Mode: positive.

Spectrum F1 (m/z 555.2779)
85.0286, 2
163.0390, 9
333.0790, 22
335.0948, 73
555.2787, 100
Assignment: C26H44NaO11+; most likely C26H44O11 as [M+Na]+. No structure assigned. Confidence 0.97. RT = 317 s.
Peak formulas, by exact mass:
  333.0790 = C11H18NaO10+
  335.0948 = C11H20NaO10+
  555.2787 = C26H44NaO11+ (precursor)

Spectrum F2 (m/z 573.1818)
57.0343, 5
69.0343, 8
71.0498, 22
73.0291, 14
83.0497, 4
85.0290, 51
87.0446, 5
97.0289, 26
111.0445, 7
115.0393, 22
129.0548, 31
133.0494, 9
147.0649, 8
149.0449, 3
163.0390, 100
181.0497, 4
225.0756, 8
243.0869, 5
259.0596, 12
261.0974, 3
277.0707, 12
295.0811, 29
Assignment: Tentative composition C25H33O15+. Confidence 0.85. RT = 314 s.
Peak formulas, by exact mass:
  57.0343 = C3H5O+
  69.0343 = C4H5O+
  71.0498 = C4H7O+
  73.0291 = C3H5O2+
  85.0290 = C4H5O2+
  87.0446 = C4H7O2+
  97.0289 = C5H5O2+
  111.0445 = C6H7O2+
  115.0393 = C5H7O3+
  129.0548 = C6H9O3+
  133.0494 = C5H9O4+
  147.0649 = C6H11O4+
  225.0756 = C11H13O5+
  243.0869 = C11H15O6+
  259.0596 = C14H11O5+
  277.0707 = C14H13O6+
  295.0811 = C14H15O7+

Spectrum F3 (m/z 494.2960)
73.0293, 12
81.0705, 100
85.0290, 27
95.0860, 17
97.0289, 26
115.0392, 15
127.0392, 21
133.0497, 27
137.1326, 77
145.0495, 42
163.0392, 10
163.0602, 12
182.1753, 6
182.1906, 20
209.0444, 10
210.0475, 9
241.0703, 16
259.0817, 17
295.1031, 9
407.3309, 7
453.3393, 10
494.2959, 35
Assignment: Composition C23H44NO10+; not identified further. Confidence 1.00. RT = 319 s.
Peak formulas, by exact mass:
  73.0293 = C3H5O2+
  81.0705 = C6H9+
  85.0290 = C4H5O2+
  95.0860 = C7H11+
  97.0289 = C5H5O2+
  115.0392 = C5H7O3+
  127.0392 = C6H7O3+
  133.0497 = C5H9O4+
  137.1326 = C10H17+
  145.0495 = C6H9O4+
  163.0602 = C6H11O5+
  182.1906 = C12H24N+
  209.0444 = C10H9O5+
  241.0703 = C11H13O6+
  259.0817 = C11H15O7+
  295.1031 = C11H19O9+
  494.2959 = C23H44NO10+ (precursor)

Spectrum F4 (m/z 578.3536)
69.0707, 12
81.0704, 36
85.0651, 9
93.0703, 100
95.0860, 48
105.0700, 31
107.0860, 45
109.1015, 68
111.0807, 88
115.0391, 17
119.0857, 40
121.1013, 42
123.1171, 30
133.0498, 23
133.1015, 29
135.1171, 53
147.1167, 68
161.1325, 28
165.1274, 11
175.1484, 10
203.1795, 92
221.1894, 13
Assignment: C28H52NO11+; most likely C28H48O11 as [M+NH4]+. No structure assigned. Confidence 0.98. RT = 316 s.
Peak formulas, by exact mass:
  69.0707 = C5H9+
  81.0704 = C6H9+
  85.0651 = C5H9O+
  93.0703 = C7H9+
  95.0860 = C7H11+
  105.0700 = C8H9+
  107.0860 = C8H11+
  109.1015 = C8H13+
  111.0807 = C7H11O+
  115.0391 = C5H7O3+
  119.0857 = C9H11+
  121.1013 = C9H13+
  123.1171 = C9H15+
  133.0498 = C5H9O4+
  133.1015 = C10H13+
  135.1171 = C10H15+
  147.1167 = C11H15+
  161.1325 = C12H17+
  165.1274 = C11H17O+
  175.1484 = C13H19+
  203.1795 = C15H23+
  221.1894 = C15H25O+

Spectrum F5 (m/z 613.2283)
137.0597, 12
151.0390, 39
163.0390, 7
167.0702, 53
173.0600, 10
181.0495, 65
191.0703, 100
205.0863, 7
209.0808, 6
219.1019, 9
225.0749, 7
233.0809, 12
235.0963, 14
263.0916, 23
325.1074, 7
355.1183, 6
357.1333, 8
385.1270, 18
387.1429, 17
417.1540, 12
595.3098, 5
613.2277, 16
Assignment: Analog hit: HDPP-syringaresinol | COc1cc(C(=O)C(CO)Oc2c(OC)cc(C3OCC4C(c5cc(OC)c(O)c(OC)c5)OCC34)cc2OC)cc(OC)c1O | [M+H]+ | delta -30.0106 | -CH2O. That gives C32H36O12 ([M+H]+). The formula is firmer than the structure. RT = 317 s.
Peak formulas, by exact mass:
  137.0597 = C8H9O2+
  151.0390 = C8H7O3+
  167.0702 = C9H11O3+
  173.0600 = C11H9O2+
  181.0495 = C9H9O4+
  191.0703 = C11H11O3+
  205.0863 = C12H13O3+
  209.0808 = C11H13O4+
  219.1019 = C13H15O3+
  233.0809 = C13H13O4+
  235.0963 = C13H15O4+
  263.0916 = C14H15O5+
  325.1074 = C19H17O5+
  355.1183 = C20H19O6+
  357.1333 = C20H21O6+
  417.1540 = C22H25O8+
  613.2277 = C32H37O12+ (precursor)

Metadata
Organism: Euthamia graminifolia
Instrument: Orbitrap Fusion
Material: leaf
Setting: botanical garden, adult live plants
Title: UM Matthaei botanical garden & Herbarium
